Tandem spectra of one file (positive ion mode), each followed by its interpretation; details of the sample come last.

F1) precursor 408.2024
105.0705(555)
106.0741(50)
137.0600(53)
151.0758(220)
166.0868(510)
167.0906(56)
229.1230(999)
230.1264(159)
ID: Ion formula C21H30NO7+; adduct and structure open. Likely class: Stilbenes. (p = 0.99). Retention 954 s.
Peaks: 229.1230 C15H17O2+; 166.0868 C9H12NO2+; 151.0758 C9H11O2+; 137.0600 C8H9O2+; 105.0705 C8H9+

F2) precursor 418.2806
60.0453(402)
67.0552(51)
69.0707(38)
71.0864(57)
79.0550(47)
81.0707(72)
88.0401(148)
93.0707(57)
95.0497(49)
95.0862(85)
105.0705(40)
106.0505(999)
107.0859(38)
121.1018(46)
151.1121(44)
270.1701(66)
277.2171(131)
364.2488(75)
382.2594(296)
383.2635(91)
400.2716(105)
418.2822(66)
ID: Ion C21H40NO7+, likely [M+H]+ of C21H39NO7; structure open. Likely class: Carboxylic acids and derivatives. (p = 0.98). Retention 955 s.
Peaks: 418.2822 C21H40NO7+ (precursor); 400.2716 C21H38NO6+; 277.2171 C18H29O2+; 151.1121 C10H15O+; 121.1018 C9H13+; 106.0505 C3H8NO3+; 105.0705 C8H9+; 95.0862 C7H11+; 95.0497 C6H7O+; 93.0707 C7H9+; 88.0401 C3H6NO2+; 81.0707 C6H9+; 79.0550 C6H7+; 71.0864 C5H11+; 67.0552 C5H7+; 60.0453 C2H6NO+

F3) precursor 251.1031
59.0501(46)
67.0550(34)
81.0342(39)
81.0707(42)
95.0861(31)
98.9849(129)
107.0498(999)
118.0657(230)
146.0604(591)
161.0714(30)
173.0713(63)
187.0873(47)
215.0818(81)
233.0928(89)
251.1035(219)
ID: Ion formula C12H15N2O4+; adduct and structure open. (p = 0.98). Retention 956 s.
Peaks: 251.1035 C12H15N2O4+ (precursor); 233.0928 C12H13N2O3+; 215.0818 C12H11N2O2+; 187.0873 C11H11N2O+; 173.0713 C10H9N2O+; 146.0604 C9H8NO+; 118.0657 C8H8N+; 107.0498 C7H7O+; 81.0707 C6H9+; 59.0501 C3H7O+

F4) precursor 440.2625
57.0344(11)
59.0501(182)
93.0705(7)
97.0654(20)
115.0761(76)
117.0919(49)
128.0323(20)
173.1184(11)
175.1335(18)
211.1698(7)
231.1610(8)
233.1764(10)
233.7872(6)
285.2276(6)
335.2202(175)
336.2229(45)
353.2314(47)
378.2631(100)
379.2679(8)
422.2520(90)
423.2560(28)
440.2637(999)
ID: Ion C21H39NNaO7+, likely [M+Na]+ of C21H39NO7; structure open. (p = 0.99). Retention 957 s.
Peaks: 440.2637 C21H39NNaO7+ (precursor); 378.2631 C20H37NNaO4+; 353.2314 C18H34NaO5+; 335.2202 C18H32NaO4+; 233.1764 C12H25O4+; 231.1610 C12H23O4+; 175.1335 C9H19O3+; 173.1184 C9H17O3+; 128.0323 C3H7NNaO3+; 117.0919 C6H13O2+; 115.0761 C6H11O2+; 97.0654 C6H9O+; 59.0501 C3H7O+; 57.0344 C3H5O+

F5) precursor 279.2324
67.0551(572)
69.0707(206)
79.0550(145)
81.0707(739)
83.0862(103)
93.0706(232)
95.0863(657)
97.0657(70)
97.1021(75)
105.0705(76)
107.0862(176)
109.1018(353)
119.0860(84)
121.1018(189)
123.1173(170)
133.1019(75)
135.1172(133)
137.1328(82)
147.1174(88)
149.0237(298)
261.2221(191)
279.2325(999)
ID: Ion formula C18H31O2+; adduct and structure open. Likely class: Fatty Acyls. (p = 1.00). Retention 958 s.
Peaks: 279.2325 C18H31O2+ (precursor); 261.2221 C18H29O+; 147.1174 C11H15+; 137.1328 C10H17+; 135.1172 C10H15+; 133.1019 C10H13+; 123.1173 C9H15+; 121.1018 C9H13+; 119.0860 C9H11+; 109.1018 C8H13+; 107.0862 C8H11+; 105.0705 C8H9+; 97.1021 C7H13+; 97.0657 C6H9O+; 95.0863 C7H11+; 93.0706 C7H9+; 83.0862 C6H11+; 81.0707 C6H9+; 79.0550 C6H7+; 69.0707 C5H9+; 67.0551 C5H7+

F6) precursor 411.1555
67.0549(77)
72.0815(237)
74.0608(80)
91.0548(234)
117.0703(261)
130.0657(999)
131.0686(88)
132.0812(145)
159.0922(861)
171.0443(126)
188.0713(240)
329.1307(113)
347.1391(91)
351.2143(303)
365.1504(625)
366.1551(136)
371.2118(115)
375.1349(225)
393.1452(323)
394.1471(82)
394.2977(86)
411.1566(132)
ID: Ion C22H23N2O6+, likely [M+H]+ of C22H22N2O6; structure open. Likely class: Carboxylic acids and derivatives. (p = 0.95). Retention 958 s.
Peaks: 411.1566 C22H23N2O6+ (precursor); 375.1349 C22H19N2O4+; 365.1504 C21H21N2O4+; 329.1307 C21H17N2O2+; 188.0713 C11H10NO2+; 171.0443 C11H7O2+; 159.0922 C10H11N2+; 132.0812 C9H10N+; 130.0657 C9H8N+; 117.0703 C9H9+; 91.0548 C7H7+; 74.0608 C3H8NO+; 72.0815 C4H10N+; 67.0549 C5H7+
Candidates for C22H22N2O6 [M+H]+, with the chance of each: 10% O=C(O)C(Cc1c[nH]c2ccccc12)NC(=O)C(Cc1ccccc1)C(O)C(=O)O (in silico); 90% none of these

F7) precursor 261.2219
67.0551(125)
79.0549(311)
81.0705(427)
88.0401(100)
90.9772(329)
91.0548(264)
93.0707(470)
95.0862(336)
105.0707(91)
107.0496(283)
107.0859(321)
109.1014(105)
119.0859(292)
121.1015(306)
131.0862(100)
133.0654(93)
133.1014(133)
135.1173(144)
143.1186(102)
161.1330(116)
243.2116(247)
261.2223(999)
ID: Ion formula C18H29O+; adduct and structure open. (p = 1.00) May be an in-source fragment of F5. Retention 959 s.
Peaks: 261.2223 C18H29O+ (precursor); 243.2116 C18H27+; 161.1330 C12H17+; 135.1173 C10H15+; 133.1014 C10H13+; 133.0654 C9H9O+; 131.0862 C10H11+; 121.1015 C9H13+; 119.0859 C9H11+; 109.1014 C8H13+; 107.0859 C8H11+; 107.0496 C7H7O+; 105.0707 C8H9+; 95.0862 C7H11+; 93.0707 C7H9+; 91.0548 C7H7+; 81.0705 C6H9+; 79.0549 C6H7+; 67.0551 C5H7+

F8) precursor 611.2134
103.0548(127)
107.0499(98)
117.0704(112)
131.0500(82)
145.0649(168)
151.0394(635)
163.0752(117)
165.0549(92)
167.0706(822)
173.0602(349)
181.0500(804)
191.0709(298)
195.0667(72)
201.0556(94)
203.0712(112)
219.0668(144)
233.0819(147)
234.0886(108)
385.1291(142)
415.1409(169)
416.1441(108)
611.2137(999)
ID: Ion formula C32H35O12+; adduct and structure open. Likely class: Furanoid lignans. (p = 0.95). Retention 961 s.
Peaks: 611.2137 C32H35O12+ (precursor); 416.1441 C29H20O3+•; 415.1409 C22H23O8+; 385.1291 C21H21O7+; 233.0819 C13H13O4+; 219.0668 C12H11O4+; 203.0712 C12H11O3+; 201.0556 C12H9O3+; 195.0667 C10H11O4+; 191.0709 C11H11O3+; 181.0500 C9H9O4+; 173.0602 C11H9O2+; 167.0706 C9H11O3+; 165.0549 C9H9O3+; 151.0394 C8H7O3+; 145.0649 C10H9O+; 131.0500 C9H7O+; 117.0704 C9H9+; 107.0499 C7H7O+; 103.0548 C8H7+

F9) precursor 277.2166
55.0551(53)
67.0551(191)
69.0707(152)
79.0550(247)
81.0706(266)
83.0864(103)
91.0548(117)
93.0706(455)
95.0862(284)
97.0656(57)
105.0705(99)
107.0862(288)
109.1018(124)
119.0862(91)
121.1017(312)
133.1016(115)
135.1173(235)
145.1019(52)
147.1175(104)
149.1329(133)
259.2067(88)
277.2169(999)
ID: Ion formula C18H29O2+; adduct and structure open. (p = 1.00). Retention 962 s.
Peaks: 277.2169 C18H29O2+ (precursor); 259.2067 C18H27O+; 149.1329 C11H17+; 147.1175 C11H15+; 145.1019 C11H13+; 135.1173 C10H15+; 133.1016 C10H13+; 121.1017 C9H13+; 119.0862 C9H11+; 109.1018 C8H13+; 107.0862 C8H11+; 105.0705 C8H9+; 97.0656 C6H9O+; 95.0862 C7H11+; 93.0706 C7H9+; 91.0548 C7H7+; 83.0864 C6H11+; 81.0706 C6H9+; 79.0550 C6H7+; 69.0707 C5H9+; 67.0551 C5H7+; 55.0551 C4H7+

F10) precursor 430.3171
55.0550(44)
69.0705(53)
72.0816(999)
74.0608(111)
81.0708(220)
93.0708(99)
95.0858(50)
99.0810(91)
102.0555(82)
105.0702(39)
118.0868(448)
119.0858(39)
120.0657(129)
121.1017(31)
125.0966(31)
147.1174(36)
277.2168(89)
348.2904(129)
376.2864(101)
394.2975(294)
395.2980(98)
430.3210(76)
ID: Ion C23H44NO6+, likely [M+H]+ of C23H43NO6; structure open. Likely class: Carboxylic acids and derivatives. (p = 0.97). Retention 962 s.
Peaks: 430.3210 C23H44NO6+ (precursor); 394.2975 C23H40NO4+; 376.2864 C23H38NO3+; 120.0657 C4H10NO3+; 118.0868 C5H12NO2+; 102.0555 C4H8NO2+; 99.0810 C6H11O+; 95.0858 C7H11+; 93.0708 C7H9+; 81.0708 C6H9+; 74.0608 C3H8NO+; 72.0816 C4H10N+; 69.0705 C5H9+; 55.0550 C4H7+

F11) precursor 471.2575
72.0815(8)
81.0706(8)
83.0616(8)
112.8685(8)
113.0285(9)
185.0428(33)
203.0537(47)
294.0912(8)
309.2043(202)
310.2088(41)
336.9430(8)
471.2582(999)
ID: Ion C22H40NaO9+, likely [M+Na]+ of C22H40O9; structure open. (p = 0.97). Retention 963 s.
Peaks: 471.2582 C22H40NaO9+ (precursor); 309.2043 C16H30NaO4+; 203.0537 C6H12NaO6+; 185.0428 C6H10NaO5+; 81.0706 C6H9+

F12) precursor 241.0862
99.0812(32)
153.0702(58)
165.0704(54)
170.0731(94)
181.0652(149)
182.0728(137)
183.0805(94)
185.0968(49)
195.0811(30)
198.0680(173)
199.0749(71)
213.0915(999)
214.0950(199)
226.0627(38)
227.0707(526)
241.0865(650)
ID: Ion formula C15H13O3+; adduct and structure open. (p = 1.00). Retention 966 s.
Peaks: 241.0865 C15H13O3+ (precursor); 227.0707 C14H11O3+; 213.0915 C14H13O2+; 198.0680 C13H10O2+•; 185.0968 C13H13O+; 183.0805 C13H11O+; 182.0728 C13H10O+•; 181.0652 C13H9O+; 165.0704 C13H9+; 153.0702 C12H9+

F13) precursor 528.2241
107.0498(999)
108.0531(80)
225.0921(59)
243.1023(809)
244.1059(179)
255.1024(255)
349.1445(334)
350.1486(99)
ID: Ion C28H34NO9+, likely [M+NH4]+ of C28H30O9; structure open. (p = 0.99). Retention 966 s.
Peaks: 349.1445 C22H21O4+; 255.1024 C16H15O3+; 243.1023 C15H15O3+; 225.0921 C15H13O2+; 107.0498 C7H7O+

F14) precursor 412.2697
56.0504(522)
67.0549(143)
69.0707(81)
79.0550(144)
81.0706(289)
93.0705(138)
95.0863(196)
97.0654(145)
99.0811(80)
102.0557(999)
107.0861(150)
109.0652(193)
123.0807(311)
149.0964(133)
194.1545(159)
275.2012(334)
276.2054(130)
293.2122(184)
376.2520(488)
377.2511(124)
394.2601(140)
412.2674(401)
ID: Ion formula C22H38NO6+; adduct and structure open. (p = 1.00). Retention 966 s.
Peaks: 412.2674 C22H38NO6+ (precursor); 394.2601 C22H36NO5+; 293.2122 C18H29O3+; 275.2012 C18H27O2+; 194.1545 C12H20NO+; 149.0964 C10H13O+; 123.0807 C8H11O+; 109.0652 C7H9O+; 107.0861 C8H11+; 102.0557 C4H8NO2+; 99.0811 C6H11O+; 97.0654 C6H9O+; 95.0863 C7H11+; 93.0705 C7H9+; 81.0706 C6H9+; 79.0550 C6H7+; 69.0707 C5H9+; 67.0549 C5H7+; 56.0504 C3H6N+

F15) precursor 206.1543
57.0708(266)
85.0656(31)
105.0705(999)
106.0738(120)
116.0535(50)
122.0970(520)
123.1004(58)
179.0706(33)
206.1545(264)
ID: Ion C13H20NO+, likely [M+H]+ of C13H19NO; structure open. Likely class: Fatty Acyls. (p = 0.95). Retention 967 s.
Peaks: 206.1545 C13H20NO+ (precursor); 122.0970 C8H12N+; 105.0705 C8H9+; 57.0708 C4H9+
Candidates for C13H19NO [M+H]+, with the chance of each: 19% N-(2-phenylethyl)pentanamide, CCCCC(=O)NCCc1ccccc1; 19% 3-methyl-n-(2-phenylethyl)butanamide, CC(C)CC(=O)NCCc1ccccc1; 3% 2-Methylbutyric acid 2-phenylethylamide, CCC(C)C(=O)NCCc1ccccc1; 59% none of these

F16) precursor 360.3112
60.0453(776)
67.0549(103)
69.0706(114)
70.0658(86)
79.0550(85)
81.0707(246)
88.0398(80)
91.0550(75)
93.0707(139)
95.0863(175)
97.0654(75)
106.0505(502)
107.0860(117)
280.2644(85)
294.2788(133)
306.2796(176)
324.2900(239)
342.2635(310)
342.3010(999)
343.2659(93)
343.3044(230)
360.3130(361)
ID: Ion C20H42NO4+, likely [M+H]+ of C20H41NO4; structure open. (p = 0.93). Retention 967 s.
Peaks: 360.3130 C20H42NO4+ (precursor); 342.3010 C20H40NO3+; 280.2644 C18H34NO+; 107.0860 C8H11+; 106.0505 C3H8NO3+; 97.0654 C6H9O+; 95.0863 C7H11+; 93.0707 C7H9+; 91.0550 C7H7+; 88.0398 C3H6NO2+; 81.0707 C6H9+; 79.0550 C6H7+; 70.0658 C4H8N+; 69.0706 C5H9+; 67.0549 C5H7+; 60.0453 C2H6NO+

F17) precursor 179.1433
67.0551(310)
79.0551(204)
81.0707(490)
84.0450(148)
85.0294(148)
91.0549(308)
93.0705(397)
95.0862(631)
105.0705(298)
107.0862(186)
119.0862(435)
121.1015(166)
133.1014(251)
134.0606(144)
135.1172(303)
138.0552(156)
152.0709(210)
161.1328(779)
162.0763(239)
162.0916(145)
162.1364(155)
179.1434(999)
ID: Ion formula C12H19O+; adduct and structure open. May be an in-source fragment. (p = 1.00). Retention 968 s.
Peaks: 179.1434 C12H19O+ (precursor); 161.1328 C12H17+; 135.1172 C10H15+; 133.1014 C10H13+; 121.1015 C9H13+; 119.0862 C9H11+; 107.0862 C8H11+; 105.0705 C8H9+; 95.0862 C7H11+; 93.0705 C7H9+; 91.0549 C7H7+; 81.0707 C6H9+; 79.0551 C6H7+; 67.0551 C5H7+

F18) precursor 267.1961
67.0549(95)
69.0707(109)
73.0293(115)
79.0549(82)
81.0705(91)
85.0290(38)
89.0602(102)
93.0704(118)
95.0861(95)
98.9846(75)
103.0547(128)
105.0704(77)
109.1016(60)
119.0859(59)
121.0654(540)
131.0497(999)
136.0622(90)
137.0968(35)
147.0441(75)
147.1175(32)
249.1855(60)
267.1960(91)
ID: Ion formula C16H27O3+; adduct and structure open. (p = 1.00). Retention 968 s.
Peaks: 267.1960 C16H27O3+ (precursor); 249.1855 C16H25O2+; 131.0497 C9H7O+; 121.0654 C8H9O+; 119.0859 C9H11+; 109.1016 C8H13+; 105.0704 C8H9+; 103.0547 C8H7+; 95.0861 C7H11+; 93.0704 C7H9+; 81.0705 C6H9+; 79.0549 C6H7+; 73.0293 C3H5O2+; 69.0707 C5H9+; 67.0549 C5H7+

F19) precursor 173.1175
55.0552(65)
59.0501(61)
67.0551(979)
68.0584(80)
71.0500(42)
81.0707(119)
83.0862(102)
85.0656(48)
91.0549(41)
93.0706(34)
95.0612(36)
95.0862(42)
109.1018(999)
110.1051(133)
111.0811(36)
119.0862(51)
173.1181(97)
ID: Ion C9H17O3+, likely [M+H]+ of C9H16O3; structure open. (p = 0.96). Retention 969 s.
Peaks: 173.1181 C9H17O3+ (precursor); 119.0862 C9H11+; 109.1018 C8H13+; 95.0862 C7H11+; 91.0549 C7H7+; 85.0656 C5H9O+; 83.0862 C6H11+; 81.0707 C6H9+; 71.0500 C4H7O+; 67.0551 C5H7+; 59.0501 C3H7O+; 55.0552 C4H7+
Candidates for C9H16O3 [M+H]+, with the chance of each: 14% FA 9:1+1O, O=CCCCCCCCC(=O)O; 86% none of these

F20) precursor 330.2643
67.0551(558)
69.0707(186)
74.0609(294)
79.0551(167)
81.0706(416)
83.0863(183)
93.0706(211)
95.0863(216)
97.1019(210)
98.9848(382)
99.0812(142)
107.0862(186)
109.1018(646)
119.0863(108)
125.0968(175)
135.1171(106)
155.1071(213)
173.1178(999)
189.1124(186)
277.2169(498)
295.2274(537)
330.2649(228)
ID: Ion formula C18H36NO4+; adduct and structure open. (p = 1.00). Retention 969 s.
Peaks: 330.2649 C18H36NO4+ (precursor); 295.2274 C18H31O3+; 277.2169 C18H29O2+; 189.1124 C9H17O4+; 173.1178 C9H17O3+; 155.1071 C9H15O2+; 135.1171 C10H15+; 125.0968 C8H13O+; 119.0863 C9H11+; 109.1018 C8H13+; 107.0862 C8H11+; 99.0812 C6H11O+; 97.1019 C7H13+; 95.0863 C7H11+; 93.0706 C7H9+; 83.0863 C6H11+; 81.0706 C6H9+; 79.0551 C6H7+; 69.0707 C5H9+; 67.0551 C5H7+

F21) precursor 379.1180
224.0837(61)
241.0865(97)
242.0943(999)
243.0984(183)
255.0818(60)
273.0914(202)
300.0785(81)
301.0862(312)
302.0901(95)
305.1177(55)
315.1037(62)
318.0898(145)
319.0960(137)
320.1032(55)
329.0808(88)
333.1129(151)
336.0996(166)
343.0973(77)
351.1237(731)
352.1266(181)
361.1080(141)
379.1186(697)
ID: Ion C22H19O6+, likely [M+H]+ of C22H18O6; structure open. (p = 0.99). Retention 969 s.
Peaks: 379.1186 C22H19O6+ (precursor); 361.1080 C22H17O5+; 351.1237 C21H19O5+; 343.0973 C22H15O4+; 333.1129 C21H17O4+; 318.0898 C20H14O4+•; 315.1037 C21H15O3+; 255.0818 C19H11O+; 242.0943 C15H14O3+•; 241.0865 C15H13O3+

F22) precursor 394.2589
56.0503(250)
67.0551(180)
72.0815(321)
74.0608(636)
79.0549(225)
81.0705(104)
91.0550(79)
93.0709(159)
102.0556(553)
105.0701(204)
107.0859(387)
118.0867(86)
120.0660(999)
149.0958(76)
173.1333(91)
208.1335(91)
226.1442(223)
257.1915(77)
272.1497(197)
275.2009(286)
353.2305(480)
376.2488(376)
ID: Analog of FA 18:3 amide of threonine; mass difference +13.9793, +O -H2. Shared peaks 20, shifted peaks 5. Ion C22H36NO5+, neutral C22H35NO5. The formula is firmer than the structure. Retention 970 s.
Peaks: 257.1915 C18H25O+; 173.1333 C13H17+; 120.0660 C4H10NO3+; 118.0867 C5H12NO2+; 107.0859 C8H11+; 105.0701 C8H9+; 102.0556 C4H8NO2+; 93.0709 C7H9+; 91.0550 C7H7+; 81.0705 C6H9+; 79.0549 C6H7+; 74.0608 C3H8NO+; 72.0815 C4H10N+; 67.0551 C5H7+; 56.0503 C3H6N+

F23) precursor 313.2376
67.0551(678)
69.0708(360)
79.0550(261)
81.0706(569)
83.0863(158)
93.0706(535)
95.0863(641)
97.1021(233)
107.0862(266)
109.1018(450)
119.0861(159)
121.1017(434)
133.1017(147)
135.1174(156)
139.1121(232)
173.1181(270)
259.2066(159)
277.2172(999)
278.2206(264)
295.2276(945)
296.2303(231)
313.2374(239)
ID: Ion formula C18H33O4+; adduct and structure open. (p = 1.00). Retention 971 s.
Peaks: 313.2374 C18H33O4+ (precursor); 295.2276 C18H31O3+; 277.2172 C18H29O2+; 259.2066 C18H27O+; 173.1181 C9H17O3+; 139.1121 C9H15O+; 135.1174 C10H15+; 133.1017 C10H13+; 121.1017 C9H13+; 119.0861 C9H11+; 109.1018 C8H13+; 107.0862 C8H11+; 97.1021 C7H13+; 95.0863 C7H11+; 93.0706 C7H9+; 83.0863 C6H11+; 81.0706 C6H9+; 79.0550 C6H7+; 69.0708 C5H9+; 67.0551 C5H7+

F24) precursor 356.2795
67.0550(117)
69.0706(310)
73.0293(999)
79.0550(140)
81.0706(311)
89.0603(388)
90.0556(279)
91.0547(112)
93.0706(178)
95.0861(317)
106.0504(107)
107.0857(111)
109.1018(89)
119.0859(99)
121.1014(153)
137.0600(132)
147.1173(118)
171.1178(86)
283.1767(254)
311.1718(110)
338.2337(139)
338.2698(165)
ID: Ion C20H38NO4+, likely [M+H]+ of C20H37NO4; structure open. (p = 0.74). Retention 971 s.
Peaks: 338.2698 C20H36NO3+; 171.1178 C13H15+; 147.1173 C11H15+; 137.0600 C8H9O2+; 121.1014 C9H13+; 119.0859 C9H11+; 109.1018 C8H13+; 107.0857 C8H11+; 106.0504 C3H8NO3+; 95.0861 C7H11+; 93.0706 C7H9+; 91.0547 C7H7+; 90.0556 C3H8NO2+; 81.0706 C6H9+; 79.0550 C6H7+; 73.0293 C3H5O2+; 69.0706 C5H9+; 67.0550 C5H7+

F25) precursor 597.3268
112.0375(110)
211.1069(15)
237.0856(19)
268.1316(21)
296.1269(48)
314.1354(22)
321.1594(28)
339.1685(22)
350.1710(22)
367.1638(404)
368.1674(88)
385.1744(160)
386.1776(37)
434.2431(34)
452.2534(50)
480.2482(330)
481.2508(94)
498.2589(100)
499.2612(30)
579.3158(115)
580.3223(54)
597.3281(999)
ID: Ion C30H46N4NaO7+, likely [M+Na]+ of C30H46N4O7; structure open. (p = 0.97). Retention 971 s.
Peaks: 597.3281 C30H46N4NaO7+ (precursor); 498.2589 C25H37N3NaO6+; 480.2482 C25H35N3NaO5+; 452.2534 C24H35N3NaO4+; 434.2431 C24H33N3NaO3+; 350.1710 C15H25N3NaO5+; 339.1685 C15H23N4O5+; 321.1594 C18H22N2NaO2+; 296.1269 C16H19NNaO3+; 268.1316 C15H19NNaO2+; 237.0856 C9H14N2NaO4+; 112.0375 C3H7NNaO2+

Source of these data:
Species: Cyrtopodium glutiniferum
Acquired on: Q Exactive Plus
Preparation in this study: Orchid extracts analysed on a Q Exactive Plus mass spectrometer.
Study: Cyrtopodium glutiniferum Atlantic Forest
